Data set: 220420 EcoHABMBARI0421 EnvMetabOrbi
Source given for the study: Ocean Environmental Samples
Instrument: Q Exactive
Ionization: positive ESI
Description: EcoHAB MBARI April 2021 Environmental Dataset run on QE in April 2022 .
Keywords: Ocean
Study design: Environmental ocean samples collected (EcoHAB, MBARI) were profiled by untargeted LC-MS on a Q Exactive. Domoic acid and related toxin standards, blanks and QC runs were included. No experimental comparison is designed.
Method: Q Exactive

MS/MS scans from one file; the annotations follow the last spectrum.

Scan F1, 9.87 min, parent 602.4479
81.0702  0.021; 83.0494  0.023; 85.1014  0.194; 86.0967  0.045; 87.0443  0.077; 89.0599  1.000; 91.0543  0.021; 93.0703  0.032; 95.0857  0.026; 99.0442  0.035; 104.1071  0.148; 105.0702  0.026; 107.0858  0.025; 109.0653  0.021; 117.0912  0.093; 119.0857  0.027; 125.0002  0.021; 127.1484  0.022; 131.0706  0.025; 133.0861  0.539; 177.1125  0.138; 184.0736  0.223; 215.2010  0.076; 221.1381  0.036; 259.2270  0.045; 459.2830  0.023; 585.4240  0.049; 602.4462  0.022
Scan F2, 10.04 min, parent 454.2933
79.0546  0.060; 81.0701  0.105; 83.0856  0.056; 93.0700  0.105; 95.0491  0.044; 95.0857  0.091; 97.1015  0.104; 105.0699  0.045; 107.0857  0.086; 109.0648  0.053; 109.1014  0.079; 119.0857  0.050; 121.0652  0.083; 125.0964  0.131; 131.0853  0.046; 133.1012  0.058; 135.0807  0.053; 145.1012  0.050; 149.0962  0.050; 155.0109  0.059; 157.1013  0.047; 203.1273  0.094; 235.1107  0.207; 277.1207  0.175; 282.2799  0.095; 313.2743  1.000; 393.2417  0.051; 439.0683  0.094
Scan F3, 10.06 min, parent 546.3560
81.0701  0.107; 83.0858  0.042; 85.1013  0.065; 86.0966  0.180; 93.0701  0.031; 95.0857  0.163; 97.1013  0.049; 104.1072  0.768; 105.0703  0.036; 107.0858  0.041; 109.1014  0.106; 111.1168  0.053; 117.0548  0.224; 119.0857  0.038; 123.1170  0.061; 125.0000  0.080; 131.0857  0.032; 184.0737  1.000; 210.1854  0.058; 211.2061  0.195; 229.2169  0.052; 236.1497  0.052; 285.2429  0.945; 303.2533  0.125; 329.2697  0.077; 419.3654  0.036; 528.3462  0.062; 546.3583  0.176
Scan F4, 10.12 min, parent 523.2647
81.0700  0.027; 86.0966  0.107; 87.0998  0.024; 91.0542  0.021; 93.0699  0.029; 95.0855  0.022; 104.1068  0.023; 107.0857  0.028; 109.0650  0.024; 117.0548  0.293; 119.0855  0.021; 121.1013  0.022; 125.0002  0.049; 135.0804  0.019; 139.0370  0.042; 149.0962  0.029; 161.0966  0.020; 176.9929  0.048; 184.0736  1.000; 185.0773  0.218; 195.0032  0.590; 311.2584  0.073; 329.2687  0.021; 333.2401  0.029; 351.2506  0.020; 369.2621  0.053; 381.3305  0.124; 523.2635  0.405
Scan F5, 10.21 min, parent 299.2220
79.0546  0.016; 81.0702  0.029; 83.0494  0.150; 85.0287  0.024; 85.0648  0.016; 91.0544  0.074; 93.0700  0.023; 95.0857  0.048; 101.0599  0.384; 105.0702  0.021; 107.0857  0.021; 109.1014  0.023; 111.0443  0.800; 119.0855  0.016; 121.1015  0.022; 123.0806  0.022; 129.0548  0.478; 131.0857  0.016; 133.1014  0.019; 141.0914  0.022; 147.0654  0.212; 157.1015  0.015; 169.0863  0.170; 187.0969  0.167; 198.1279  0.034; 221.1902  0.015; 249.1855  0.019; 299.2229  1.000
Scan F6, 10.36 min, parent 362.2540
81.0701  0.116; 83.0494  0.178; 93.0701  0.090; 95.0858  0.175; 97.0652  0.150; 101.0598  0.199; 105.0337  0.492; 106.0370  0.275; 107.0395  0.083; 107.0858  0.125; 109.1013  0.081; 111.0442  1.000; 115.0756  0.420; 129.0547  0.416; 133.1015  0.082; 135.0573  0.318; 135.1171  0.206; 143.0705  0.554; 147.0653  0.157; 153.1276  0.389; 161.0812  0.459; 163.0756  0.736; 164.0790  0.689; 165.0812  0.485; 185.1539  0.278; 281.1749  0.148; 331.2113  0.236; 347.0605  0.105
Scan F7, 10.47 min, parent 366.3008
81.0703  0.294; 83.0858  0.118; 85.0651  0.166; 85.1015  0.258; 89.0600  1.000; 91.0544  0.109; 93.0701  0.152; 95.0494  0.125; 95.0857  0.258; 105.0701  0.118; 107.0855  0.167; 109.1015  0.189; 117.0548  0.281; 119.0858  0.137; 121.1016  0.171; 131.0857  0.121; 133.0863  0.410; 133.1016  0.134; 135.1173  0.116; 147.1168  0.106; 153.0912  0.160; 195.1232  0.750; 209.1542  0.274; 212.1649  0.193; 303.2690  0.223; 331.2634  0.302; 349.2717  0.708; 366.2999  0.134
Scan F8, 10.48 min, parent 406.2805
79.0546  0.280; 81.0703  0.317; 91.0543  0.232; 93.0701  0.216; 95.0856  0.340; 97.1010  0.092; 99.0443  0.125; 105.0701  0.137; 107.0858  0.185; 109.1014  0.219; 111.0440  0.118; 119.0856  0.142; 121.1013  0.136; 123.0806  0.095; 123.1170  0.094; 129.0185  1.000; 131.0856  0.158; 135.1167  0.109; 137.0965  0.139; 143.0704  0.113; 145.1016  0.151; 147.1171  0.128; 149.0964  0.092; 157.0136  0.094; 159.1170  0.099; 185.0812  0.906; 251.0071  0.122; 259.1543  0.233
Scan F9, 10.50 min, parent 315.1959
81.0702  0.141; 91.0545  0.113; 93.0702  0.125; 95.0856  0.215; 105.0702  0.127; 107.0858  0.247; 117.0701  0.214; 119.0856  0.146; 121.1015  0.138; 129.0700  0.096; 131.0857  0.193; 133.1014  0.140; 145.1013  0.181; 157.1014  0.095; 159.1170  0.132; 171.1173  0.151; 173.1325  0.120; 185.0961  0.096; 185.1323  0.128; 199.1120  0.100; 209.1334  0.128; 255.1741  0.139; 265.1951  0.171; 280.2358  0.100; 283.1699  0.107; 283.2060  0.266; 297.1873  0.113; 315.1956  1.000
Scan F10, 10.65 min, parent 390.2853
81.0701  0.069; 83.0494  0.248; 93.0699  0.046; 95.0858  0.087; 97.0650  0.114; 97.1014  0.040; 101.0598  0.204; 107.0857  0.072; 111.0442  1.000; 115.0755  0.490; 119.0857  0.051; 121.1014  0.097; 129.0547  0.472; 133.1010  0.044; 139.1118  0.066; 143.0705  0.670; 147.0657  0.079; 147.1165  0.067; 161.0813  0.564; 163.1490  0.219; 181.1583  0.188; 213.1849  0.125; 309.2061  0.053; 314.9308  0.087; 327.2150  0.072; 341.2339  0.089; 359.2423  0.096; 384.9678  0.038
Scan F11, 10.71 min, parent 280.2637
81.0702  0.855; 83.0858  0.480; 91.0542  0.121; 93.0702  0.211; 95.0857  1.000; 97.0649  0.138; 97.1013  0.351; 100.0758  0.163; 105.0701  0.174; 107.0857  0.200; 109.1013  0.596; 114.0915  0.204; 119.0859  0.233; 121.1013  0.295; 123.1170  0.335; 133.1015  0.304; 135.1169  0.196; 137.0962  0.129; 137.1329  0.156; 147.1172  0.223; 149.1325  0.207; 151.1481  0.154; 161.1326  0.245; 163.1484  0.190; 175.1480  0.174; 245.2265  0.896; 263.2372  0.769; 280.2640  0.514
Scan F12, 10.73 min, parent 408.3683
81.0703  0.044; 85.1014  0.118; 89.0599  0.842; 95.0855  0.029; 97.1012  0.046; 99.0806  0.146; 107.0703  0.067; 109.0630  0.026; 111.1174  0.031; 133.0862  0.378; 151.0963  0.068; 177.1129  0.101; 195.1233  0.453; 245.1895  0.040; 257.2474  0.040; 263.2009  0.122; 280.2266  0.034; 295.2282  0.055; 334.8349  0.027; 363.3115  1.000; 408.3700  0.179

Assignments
F1 (602.4479): The ion is C29H64NO11+. Class: Organooxygen compounds.
Peaks:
m/z 85.1014 C6H13+
m/z 87.0443 C4H7O2+
m/z 89.0599 C4H9O2+
m/z 117.0912 C6H13O2+
m/z 133.0861 C6H13O3+
m/z 177.1125 C8H17O4+
m/z 184.0736 C9H12O4+•
m/z 215.2010 C13H27O2+
m/z 259.2270 C15H31O3+
m/z 602.4462 C29H64NO11+ (precursor)
F2 (454.2933): LPE 16:0, C21H44NO7P, [M+H]+; lysophosphatidylethanolamine by its class-specific fragments.
Peaks:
m/z 79.0546 C6H7+
m/z 81.0701 C6H9+
m/z 83.0856 C6H11+
m/z 93.0700 C7H9+
m/z 95.0491 C6H7O+
m/z 95.0857 C7H11+
m/z 97.1015 C7H13+
m/z 105.0699 C8H9+
m/z 107.0857 C8H11+
m/z 109.0648 C7H9O+
m/z 109.1014 C8H13+
m/z 119.0857 C9H11+
m/z 121.0652 C8H9O+
m/z 125.0964 C8H13O+
m/z 131.0853 C10H11+
m/z 133.1012 C10H13+
m/z 135.0807 C9H11O+
m/z 145.1012 C11H13+
m/z 149.0962 C10H13O+
m/z 155.0109 C3H8O5P+
m/z 157.1013 C12H13+
m/z 203.1273 C10H19O4+
m/z 235.1107 C10H20O4P+
m/z 282.2799 C18H36NO+
m/z 313.2743 C19H37O3+
m/z 393.2417 C19H38O6P+
F3 (546.3560): Level 3: LPC 20:3 | C28H52NO7P | [M+H]+.
Peaks:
m/z 81.0701 C6H9+
m/z 83.0858 C6H11+
m/z 85.1013 C6H13+
m/z 86.0966 C5H12N+
m/z 95.0857 C7H11+
m/z 97.1013 C7H13+
m/z 104.1072 C5H14NO+
m/z 107.0858 C8H11+
m/z 109.1014 C8H13+
m/z 111.1168 C8H15+
m/z 117.0548 C5H9O3+
m/z 123.1170 C9H15+
m/z 125.0000 C2H6O4P+
m/z 184.0737 C5H15NO4P+
m/z 210.1854 C13H24NO+
m/z 211.2061 C14H27O+
m/z 229.2169 C14H29O2+
m/z 285.2429 C17H33O3+
m/z 303.2533 C17H35O4+
m/z 329.2697 C19H37O4+
m/z 528.3462 C28H51NO6P+
m/z 546.3583 C28H53NO7P+ (precursor)
F4 (523.2647): Unassigned.
F5 (299.2220): The ion is C17H31O4+. Class: Fatty Acyls.
Peaks:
m/z 83.0494 C5H7O+
m/z 91.0544 C7H7+
m/z 95.0857 C7H11+
m/z 101.0599 C5H9O2+
m/z 111.0443 C6H7O2+
m/z 129.0548 C6H9O3+
m/z 147.0654 C6H11O4+
m/z 169.0863 C9H13O3+
m/z 187.0969 C9H15O4+
m/z 299.2229 C17H31O4+ (precursor)
F6 (362.2540): Ion C18H36NO6+, likely [M+NH4]+ of C18H32O6; structure open. Class: Fatty Acyls.
Peaks:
m/z 81.0701 C6H9+
m/z 83.0494 C5H7O+
m/z 93.0701 C7H9+
m/z 95.0858 C7H11+
m/z 97.0652 C6H9O+
m/z 101.0598 C5H9O2+
m/z 105.0337 C7H5O+
m/z 107.0858 C8H11+
m/z 109.1013 C8H13+
m/z 111.0442 C6H7O2+
m/z 115.0756 C6H11O2+
m/z 129.0547 C6H9O3+
m/z 133.1015 C10H13+
m/z 135.1171 C10H15+
m/z 143.0705 C7H11O3+
m/z 147.0653 C6H11O4+
m/z 153.1276 C10H17O+
m/z 161.0812 C7H13O4+
m/z 163.0756 C10H11O2+
m/z 185.1539 C11H21O2+
m/z 281.1749 C16H25O4+
m/z 331.2113 C17H31O6+
F7 (366.3008): The ion is C22H40NO3+.
Peaks:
m/z 81.0703 C6H9+
m/z 83.0858 C6H11+
m/z 85.0651 C5H9O+
m/z 85.1015 C6H13+
m/z 91.0544 C7H7+
m/z 93.0701 C7H9+
m/z 95.0494 C6H7O+
m/z 95.0857 C7H11+
m/z 105.0701 C8H9+
m/z 107.0855 C8H11+
m/z 109.1015 C8H13+
m/z 117.0548 C5H9O3+
m/z 119.0858 C9H11+
m/z 121.1016 C9H13+
m/z 131.0857 C10H11+
m/z 133.1016 C10H13+
m/z 135.1173 C10H15+
m/z 147.1168 C11H15+
m/z 153.0912 C9H13O2+
m/z 209.1542 C13H21O2+
m/z 212.1649 C12H22NO2+
m/z 303.2690 C21H35O+
m/z 331.2634 C22H35O2+
m/z 366.2999 C22H40NO3+ (precursor)
F8 (406.2805): Ion C20H40NO7+, likely [M+NH4]+ of C20H36O7; structure open.
Peaks:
m/z 79.0546 C6H7+
m/z 81.0703 C6H9+
m/z 91.0543 C7H7+
m/z 93.0701 C7H9+
m/z 95.0856 C7H11+
m/z 97.1010 C7H13+
m/z 99.0443 C5H7O2+
m/z 105.0701 C8H9+
m/z 107.0858 C8H11+
m/z 109.1014 C8H13+
m/z 111.0440 C6H7O2+
m/z 119.0856 C9H11+
m/z 121.1013 C9H13+
m/z 123.0806 C8H11O+
m/z 123.1170 C9H15+
m/z 129.0185 C5H5O4+
m/z 131.0856 C10H11+
m/z 135.1167 C10H15+
m/z 137.0965 C9H13O+
m/z 143.0704 C7H11O3+
m/z 145.1016 C11H13+
m/z 147.1171 C11H15+
m/z 149.0964 C10H13O+
m/z 157.0136 C6H5O5+
m/z 159.1170 C12H15+
m/z 185.0812 C9H13O4+
m/z 259.1543 C13H23O5+
F9 (315.1959): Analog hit: FA 20:5;O | [M+H-H2O]+ | delta +13.9793 | +O -H2. 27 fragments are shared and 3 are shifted. Ion formula C20H27O3+. Treat the relationship as a lead only.
Peaks:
m/z 81.0702 C6H9+
m/z 91.0545 C7H7+
m/z 93.0702 C7H9+
m/z 95.0856 C7H11+
m/z 105.0702 C8H9+
m/z 107.0858 C8H11+
m/z 117.0701 C9H9+
m/z 119.0856 C9H11+
m/z 121.1015 C9H13+
m/z 129.0700 C10H9+
m/z 131.0857 C10H11+
m/z 133.1014 C10H13+
m/z 145.1013 C11H13+
m/z 157.1014 C12H13+
m/z 159.1170 C12H15+
m/z 171.1173 C13H15+
m/z 173.1325 C13H17+
m/z 185.0961 C13H13O+
m/z 185.1323 C14H17+
m/z 199.1120 C14H15O+
m/z 255.1741 C18H23O+
m/z 315.1956 C20H27O3+ (precursor)
F10 (390.2853): Ion C20H40NO6+, likely [M+NH4]+ of C20H36O6; structure open. Class: Fatty Acyls.
Peaks:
m/z 81.0701 C6H9+
m/z 83.0494 C5H7O+
m/z 93.0699 C7H9+
m/z 95.0858 C7H11+
m/z 97.0650 C6H9O+
m/z 97.1014 C7H13+
m/z 101.0598 C5H9O2+
m/z 107.0857 C8H11+
m/z 111.0442 C6H7O2+
m/z 115.0755 C6H11O2+
m/z 119.0857 C9H11+
m/z 121.1014 C9H13+
m/z 129.0547 C6H9O3+
m/z 133.1010 C10H13+
m/z 139.1118 C9H15O+
m/z 143.0705 C7H11O3+
m/z 147.0657 C6H11O4+
m/z 147.1165 C11H15+
m/z 161.0813 C7H13O4+
m/z 163.1490 C12H19+
m/z 181.1583 C12H21O+
m/z 213.1849 C13H25O2+
m/z 309.2061 C18H29O4+
F11 (280.2637): The ion is C18H34NO+. Class: Fatty Acyls.
Peaks:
m/z 81.0702 C6H9+
m/z 83.0858 C6H11+
m/z 91.0542 C7H7+
m/z 93.0702 C7H9+
m/z 95.0857 C7H11+
m/z 97.0649 C6H9O+
m/z 97.1013 C7H13+
m/z 100.0758 C5H10NO+
m/z 105.0701 C8H9+
m/z 107.0857 C8H11+
m/z 109.1013 C8H13+
m/z 114.0915 C6H12NO+
m/z 119.0859 C9H11+
m/z 121.1013 C9H13+
m/z 123.1170 C9H15+
m/z 133.1015 C10H13+
m/z 135.1169 C10H15+
m/z 137.0962 C9H13O+
m/z 137.1329 C10H17+
m/z 147.1172 C11H15+
m/z 149.1325 C11H17+
m/z 151.1481 C11H19+
m/z 163.1484 C12H19+
m/z 245.2265 C18H29+
m/z 263.2372 C18H31O+
m/z 280.2640 C18H34NO+ (precursor)
F12 (408.3683): Ion C22H50NO5+, likely [M+NH4]+ of C22H46O5; structure open.
Peaks:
m/z 81.0703 C6H9+
m/z 85.1014 C6H13+
m/z 97.1012 C7H13+
m/z 99.0806 C6H11O+
m/z 107.0703 C4H11O3+
m/z 151.0963 C6H15O4+
m/z 195.1233 C8H19O5+
m/z 363.3115 C20H43O5+
m/z 408.3700 C22H50NO5+ (precursor)
Structure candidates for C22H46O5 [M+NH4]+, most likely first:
24% 2-[2-[2-(2-tetradecoxyethoxy)ethoxy]ethoxy]ethanol, CCCCCCCCCCCCCCOCCOCCOCCOCCO
76% other
